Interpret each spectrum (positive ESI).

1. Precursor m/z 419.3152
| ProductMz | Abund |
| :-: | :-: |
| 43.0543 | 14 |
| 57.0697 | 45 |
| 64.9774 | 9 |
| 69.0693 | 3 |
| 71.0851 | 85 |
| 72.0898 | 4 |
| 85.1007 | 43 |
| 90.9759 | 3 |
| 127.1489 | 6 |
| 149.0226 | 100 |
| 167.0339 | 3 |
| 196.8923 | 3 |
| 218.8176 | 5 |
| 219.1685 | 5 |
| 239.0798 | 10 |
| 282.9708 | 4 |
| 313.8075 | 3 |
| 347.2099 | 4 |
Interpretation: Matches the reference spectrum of Bis(3,5,5-trimethylhexyl) phthalate. Formula C26H42O4, ion [M+H]+, structure CC(CCOC(=O)c1ccccc1C(=O)OCCC(C)CC(C)(C)C)CC(C)(C)C. Alternative with the same formula: Maxacalcitol (C=C1C(=CC=C2CCCC3(C)C2CCC3C(C)OCCC(C)(C)O)CC(O)CC1O). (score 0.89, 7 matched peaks).
Fragment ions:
- 167.0339 C8H7O4+
- 149.0226 C8H5O3+
- 85.1007 C6H13+
- 71.0851 C5H11+
- 57.0697 C4H9+
- 43.0543 C3H7+

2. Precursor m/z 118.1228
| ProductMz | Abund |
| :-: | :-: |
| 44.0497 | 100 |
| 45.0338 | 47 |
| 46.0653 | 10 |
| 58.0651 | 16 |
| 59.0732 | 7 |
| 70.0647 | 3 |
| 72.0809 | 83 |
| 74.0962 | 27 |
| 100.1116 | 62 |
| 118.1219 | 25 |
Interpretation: Neutral formula C6H15NO ([M+H]+); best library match N,N-Diethylethanolamine, SMILES C(CO)N(CC)CC. Compound class: Organic nitrogen compounds / Organonitrogen compounds. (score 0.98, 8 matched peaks).
Fragment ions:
- 118.1219 precursor
- 100.1116 C6H14N+ (H2O lost)
- 74.0962 C4H12N+ (C2H4O lost)
- 72.0809 C4H10N+ (C2H6O lost)
- 70.0647 C4H8N+ (C2H8O lost)
- 58.0651 C3H8N+ (C3H8O lost)
- 46.0653 C2H8N+ (C4H8O lost)
- 45.0338 C2H5O+ (C4H11N lost)
- 44.0497 C2H6N+ (C4H10O lost)

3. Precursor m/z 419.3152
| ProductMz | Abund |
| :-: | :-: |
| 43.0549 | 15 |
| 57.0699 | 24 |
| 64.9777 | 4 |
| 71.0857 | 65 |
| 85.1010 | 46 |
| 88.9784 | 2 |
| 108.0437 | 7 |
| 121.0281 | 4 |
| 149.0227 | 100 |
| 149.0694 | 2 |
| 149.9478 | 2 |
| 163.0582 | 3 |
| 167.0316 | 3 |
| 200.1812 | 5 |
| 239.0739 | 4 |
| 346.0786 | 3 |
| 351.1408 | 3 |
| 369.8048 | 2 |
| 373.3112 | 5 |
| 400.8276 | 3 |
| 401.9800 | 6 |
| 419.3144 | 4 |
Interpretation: Level 2: Bis(3,5,5-trimethylhexyl) phthalate | C26H42O4 | [M+H]+ | CC(CCOC(=O)c1ccccc1C(=O)OCCC(C)CC(C)(C)C)CC(C)(C)C Could also be Maxacalcitol (C=C1C(=CC=C2CCCC3(C)C2CCC3C(C)OCCC(C)(C)O)CC(O)CC1O). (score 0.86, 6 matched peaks).
Fragment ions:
- 419.3144 precursor
- 149.0227 C8H5O3+
- 85.1010 C6H13+
- 71.0857 C5H11+
- 57.0699 C4H9+
- 43.0549 C3H7+

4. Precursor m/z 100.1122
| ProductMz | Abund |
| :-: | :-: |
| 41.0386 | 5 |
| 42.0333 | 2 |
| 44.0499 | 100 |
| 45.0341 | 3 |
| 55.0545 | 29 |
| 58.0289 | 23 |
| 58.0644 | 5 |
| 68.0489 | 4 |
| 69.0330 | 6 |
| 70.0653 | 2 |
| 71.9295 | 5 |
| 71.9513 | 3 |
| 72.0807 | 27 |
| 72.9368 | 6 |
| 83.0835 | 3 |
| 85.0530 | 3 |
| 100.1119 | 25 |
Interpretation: Likely formula C6H13N ([M+H]+, ion C6H14N+).
Fragment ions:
- 100.1119 precursor
- 72.0807 C4H10N+ (C2H4 lost)
- 58.0644 C3H8N+ (C3H6 lost)
- 55.0545 C4H7+ (C2H7N lost)
- 44.0499 C2H6N+ (C4H8 lost)
- 41.0386 C3H5+ (C3H9N lost)
Ranked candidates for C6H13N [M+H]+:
- 0.13 CC1CCCCN1
- 0.06 Cyclohexylamine, NC1CCCCC1
- 0.03 2,5-dimethylpyrrolidine, CC1CCC(C)N1
- 0.78 something else

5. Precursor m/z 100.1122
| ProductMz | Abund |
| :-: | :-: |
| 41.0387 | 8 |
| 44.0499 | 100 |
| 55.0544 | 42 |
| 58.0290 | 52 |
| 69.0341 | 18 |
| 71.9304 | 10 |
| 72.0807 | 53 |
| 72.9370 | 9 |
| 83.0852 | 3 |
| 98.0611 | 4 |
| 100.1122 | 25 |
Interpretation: Likely formula C6H13N ([M+H]+, ion C6H14N+).
Fragment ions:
- 100.1122 precursor
- 72.0807 C4H10N+ (C2H4 lost)
- 55.0544 C4H7+ (C2H7N lost)
- 44.0499 C2H6N+ (C4H8 lost)
- 41.0387 C3H5+ (C3H9N lost)
Ranked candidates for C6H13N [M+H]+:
- 0.13 CC1CCCCN1
- 0.06 Cyclohexylamine, NC1CCCCC1
- 0.03 2,5-dimethylpyrrolidine, CC1CCC(C)N1
- 0.78 something else

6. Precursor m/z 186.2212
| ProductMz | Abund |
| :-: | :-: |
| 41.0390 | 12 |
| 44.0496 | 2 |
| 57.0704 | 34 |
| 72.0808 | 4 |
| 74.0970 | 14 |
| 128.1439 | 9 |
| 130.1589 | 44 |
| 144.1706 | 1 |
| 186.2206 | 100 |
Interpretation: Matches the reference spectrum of Tributylamine. Formula C12H27N, ion [M+H]+, structure C(CCC)N(CCCC)CCCC. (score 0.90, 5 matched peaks).
Fragment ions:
- 186.2206 precursor
- 130.1589 C8H20N+ (C4H8 lost)
- 128.1439 C8H18N+ (C4H10 lost)
- 74.0970 C4H12N+
- 72.0808 C4H10N+
- 57.0704 C4H9+

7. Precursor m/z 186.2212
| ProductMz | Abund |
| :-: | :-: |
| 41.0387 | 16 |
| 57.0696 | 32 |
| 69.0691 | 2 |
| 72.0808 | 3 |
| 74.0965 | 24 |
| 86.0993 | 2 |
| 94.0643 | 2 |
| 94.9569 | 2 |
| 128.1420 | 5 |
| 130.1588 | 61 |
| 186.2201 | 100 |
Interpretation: Neutral formula C12H27N ([M+H]+); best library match Tributylamine, SMILES C(C)CCN(CCCC)CCCC. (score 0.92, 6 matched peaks).
Fragment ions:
- 186.2201 precursor
- 130.1588 C8H20N+ (C4H8 lost)
- 74.0965 C4H12N+
- 72.0808 C4H10N+
- 57.0696 C4H9+

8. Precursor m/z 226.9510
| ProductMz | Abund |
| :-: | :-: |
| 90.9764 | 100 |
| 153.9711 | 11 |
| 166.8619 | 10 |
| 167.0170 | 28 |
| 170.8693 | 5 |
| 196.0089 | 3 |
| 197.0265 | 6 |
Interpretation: No annotation.

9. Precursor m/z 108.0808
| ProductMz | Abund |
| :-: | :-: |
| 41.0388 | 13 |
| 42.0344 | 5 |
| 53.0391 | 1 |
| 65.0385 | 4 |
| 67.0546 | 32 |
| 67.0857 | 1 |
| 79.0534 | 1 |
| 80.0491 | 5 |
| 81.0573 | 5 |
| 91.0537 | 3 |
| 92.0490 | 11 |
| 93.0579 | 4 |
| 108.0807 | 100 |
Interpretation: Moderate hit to 2,6-Dimethylpyridine, Cc1cccc(C)n1; C7H9N as [M+H]+. The formula is firmer than the structure. (Organoheterocyclic compounds / Pyridines and derivatives). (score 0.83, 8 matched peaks).
Fragment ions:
- 108.0807 precursor
- 93.0579 C6H7N+•
- 92.0490 C6H6N+ (CH4 lost)
- 80.0491 C5H6N+ (C2H4 lost)
- 79.0534 C6H7+ (CH3N lost)
- 67.0546 C5H7+ (C2H3N lost)
- 65.0385 C5H5+ (C2H5N lost)
- 42.0344 C2H4N+ (C5H6 lost)
- 41.0388 C3H5+ (C4H5N lost)

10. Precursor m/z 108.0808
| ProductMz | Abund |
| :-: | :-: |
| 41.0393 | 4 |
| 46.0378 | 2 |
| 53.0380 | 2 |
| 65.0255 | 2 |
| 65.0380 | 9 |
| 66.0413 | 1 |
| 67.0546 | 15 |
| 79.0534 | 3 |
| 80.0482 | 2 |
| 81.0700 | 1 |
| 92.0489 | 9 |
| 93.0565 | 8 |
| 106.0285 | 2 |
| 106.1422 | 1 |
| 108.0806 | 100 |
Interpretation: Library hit: 2,6-Dimethylpyridine; C7H9N; [M+H]+; Cc1cccc(C)n1. Ambiguous: 3,5-Dimethylpyridine (Cc1cncc(C)c1) fits too. (Organoheterocyclic compounds > Pyridines and derivatives). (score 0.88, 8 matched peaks).
Fragment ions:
- 108.0806 precursor
- 93.0565 C6H7N+•
- 92.0489 C6H6N+ (CH4 lost)
- 79.0534 C6H7+ (CH3N lost)
- 67.0546 C5H7+ (C2H3N lost)
- 65.0380 C5H5+ (C2H5N lost)
- 41.0393 C3H5+ (C4H5N lost)

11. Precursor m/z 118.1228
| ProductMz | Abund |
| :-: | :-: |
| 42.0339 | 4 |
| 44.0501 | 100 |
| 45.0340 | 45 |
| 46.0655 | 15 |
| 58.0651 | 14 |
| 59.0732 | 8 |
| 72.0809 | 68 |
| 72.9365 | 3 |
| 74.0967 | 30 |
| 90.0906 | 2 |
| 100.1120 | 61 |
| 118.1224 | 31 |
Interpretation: N,N-Diethylethanolamine, C6H15NO, [M+H]+, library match (level 2). SMILES CCN(CC)CCO. Compound class: Organonitrogen compounds. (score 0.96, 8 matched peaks).
Fragment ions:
- 118.1224 precursor
- 100.1120 C6H14N+ (H2O lost)
- 74.0967 C4H12N+ (C2H4O lost)
- 72.0809 C4H10N+ (C2H6O lost)
- 58.0651 C3H8N+ (C3H8O lost)
- 46.0655 C2H8N+ (C4H8O lost)
- 45.0340 C2H5O+ (C4H11N lost)
- 44.0501 C2H6N+ (C4H10O lost)

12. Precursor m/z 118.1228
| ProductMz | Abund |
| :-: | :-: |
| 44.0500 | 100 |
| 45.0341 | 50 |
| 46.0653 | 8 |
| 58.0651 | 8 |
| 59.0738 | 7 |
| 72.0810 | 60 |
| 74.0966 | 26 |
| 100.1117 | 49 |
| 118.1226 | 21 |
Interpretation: Putatively N,N-Diethylethanolamine (C6H15NO, [M+H]+): CCN(CC)CCO. Class: Organic nitrogen compounds > Organonitrogen compounds. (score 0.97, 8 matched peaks).
Fragment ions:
- 118.1226 precursor
- 100.1117 C6H14N+ (H2O lost)
- 74.0966 C4H12N+ (C2H4O lost)
- 72.0810 C4H10N+ (C2H6O lost)
- 58.0651 C3H8N+ (C3H8O lost)
- 46.0653 C2H8N+ (C4H8O lost)
- 45.0341 C2H5O+ (C4H11N lost)
- 44.0500 C2H6N+ (C4H10O lost)

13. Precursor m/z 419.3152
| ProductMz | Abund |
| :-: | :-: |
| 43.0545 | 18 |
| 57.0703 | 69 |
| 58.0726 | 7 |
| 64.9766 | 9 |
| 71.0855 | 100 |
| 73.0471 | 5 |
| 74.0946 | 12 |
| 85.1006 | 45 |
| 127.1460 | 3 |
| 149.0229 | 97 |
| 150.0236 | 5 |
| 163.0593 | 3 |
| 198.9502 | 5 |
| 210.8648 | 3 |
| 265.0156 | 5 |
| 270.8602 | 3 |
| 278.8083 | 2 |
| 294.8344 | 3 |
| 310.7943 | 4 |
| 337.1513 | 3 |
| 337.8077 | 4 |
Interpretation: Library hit: Bis(3,5,5-trimethylhexyl) phthalate; C26H42O4; [M+H]+; CC(CCOC(=O)c1ccccc1C(=O)OCCC(C)CC(C)(C)C)CC(C)(C)C. Stereochemistry is not determined. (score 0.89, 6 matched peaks).
Fragment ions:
- 149.0229 C8H5O3+
- 85.1006 C6H13+
- 71.0855 C5H11+
- 57.0703 C4H9+
- 43.0545 C3H7+

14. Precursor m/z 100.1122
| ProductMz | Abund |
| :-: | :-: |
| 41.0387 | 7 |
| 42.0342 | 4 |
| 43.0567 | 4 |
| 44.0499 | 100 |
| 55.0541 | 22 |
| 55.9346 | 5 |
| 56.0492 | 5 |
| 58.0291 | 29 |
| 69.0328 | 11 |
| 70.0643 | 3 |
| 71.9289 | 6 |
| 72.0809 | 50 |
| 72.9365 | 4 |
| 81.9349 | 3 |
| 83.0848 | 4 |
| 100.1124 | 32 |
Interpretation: Likely formula C6H13N ([M+H]+, ion C6H14N+).
Fragment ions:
- 100.1124 precursor
- 83.0848 C6H11+ (NH3 lost)
- 72.0809 C4H10N+ (C2H4 lost)
- 56.0492 C3H6N+ (C3H8 lost)
- 55.0541 C4H7+ (C2H7N lost)
- 44.0499 C2H6N+ (C4H8 lost)
- 42.0342 C2H4N+ (C4H10 lost)
- 41.0387 C3H5+ (C3H9N lost)
Ranked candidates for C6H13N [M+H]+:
- 0.13 CC1CCCCN1
- 0.06 Cyclohexylamine, NC1CCCCC1
- 0.03 2,5-dimethylpyrrolidine, CC1CCC(C)N1
- 0.78 something else

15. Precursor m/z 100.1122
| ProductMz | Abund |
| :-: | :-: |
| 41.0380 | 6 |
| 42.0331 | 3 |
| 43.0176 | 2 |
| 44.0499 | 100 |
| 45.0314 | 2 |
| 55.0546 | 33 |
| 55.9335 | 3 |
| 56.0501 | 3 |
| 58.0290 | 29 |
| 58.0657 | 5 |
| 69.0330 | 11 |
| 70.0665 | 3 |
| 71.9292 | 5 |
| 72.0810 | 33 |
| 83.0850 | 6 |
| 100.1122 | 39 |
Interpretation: Likely formula C6H13N ([M+H]+, ion C6H14N+).
Fragment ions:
- 100.1122 precursor
- 83.0850 C6H11+ (NH3 lost)
- 72.0810 C4H10N+ (C2H4 lost)
- 58.0657 C3H8N+ (C3H6 lost)
- 55.0546 C4H7+ (C2H7N lost)
- 44.0499 C2H6N+ (C4H8 lost)
- 41.0380 C3H5+ (C3H9N lost)
Ranked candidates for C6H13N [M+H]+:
- 0.13 CC1CCCCN1
- 0.06 Cyclohexylamine, NC1CCCCC1
- 0.03 2,5-dimethylpyrrolidine, CC1CCC(C)N1
- 0.78 something else

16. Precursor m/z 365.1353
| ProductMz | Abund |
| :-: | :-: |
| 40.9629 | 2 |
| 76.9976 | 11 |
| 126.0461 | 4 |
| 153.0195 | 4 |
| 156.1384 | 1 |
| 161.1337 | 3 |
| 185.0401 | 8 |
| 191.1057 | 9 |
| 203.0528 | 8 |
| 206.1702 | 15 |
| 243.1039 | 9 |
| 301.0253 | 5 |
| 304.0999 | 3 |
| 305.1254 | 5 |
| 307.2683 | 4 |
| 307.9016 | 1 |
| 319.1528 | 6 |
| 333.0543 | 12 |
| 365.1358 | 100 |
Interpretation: No confident match or formula.

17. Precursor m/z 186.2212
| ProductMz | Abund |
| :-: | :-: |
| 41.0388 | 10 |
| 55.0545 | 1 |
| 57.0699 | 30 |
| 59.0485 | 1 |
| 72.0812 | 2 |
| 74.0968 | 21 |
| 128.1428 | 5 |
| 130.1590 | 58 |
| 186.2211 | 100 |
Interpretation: C12H27N, seen as [M+H]+. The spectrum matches Tributylamine, CCCCN(CCCC)CCCC (MSI level 2). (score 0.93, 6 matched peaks).
Fragment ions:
- 186.2211 precursor
- 130.1590 C8H20N+ (C4H8 lost)
- 128.1428 C8H18N+ (C4H10 lost)
- 74.0968 C4H12N+
- 72.0812 C4H10N+
- 57.0699 C4H9+

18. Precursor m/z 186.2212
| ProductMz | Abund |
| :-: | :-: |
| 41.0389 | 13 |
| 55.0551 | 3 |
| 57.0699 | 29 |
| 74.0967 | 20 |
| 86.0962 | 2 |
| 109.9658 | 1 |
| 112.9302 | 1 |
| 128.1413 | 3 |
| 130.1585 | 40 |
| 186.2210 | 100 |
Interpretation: Neutral formula C12H27N ([M+H]+); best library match Tributylamine, SMILES CCCCN(CCCC)CCCC. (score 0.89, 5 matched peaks).
Fragment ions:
- 186.2210 precursor
- 130.1585 C8H20N+ (C4H8 lost)
- 86.0962 C5H12N+
- 74.0967 C4H12N+
- 57.0699 C4H9+

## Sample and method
Organism or sample type: Homo sapiens
Mass spectrometer: 6545 Q-TOF LC/MS
Study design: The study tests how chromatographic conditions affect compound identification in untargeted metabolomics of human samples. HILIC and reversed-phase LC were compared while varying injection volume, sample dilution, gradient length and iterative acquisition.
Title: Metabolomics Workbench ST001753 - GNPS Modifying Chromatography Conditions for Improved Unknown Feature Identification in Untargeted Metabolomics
Tags: GNPS
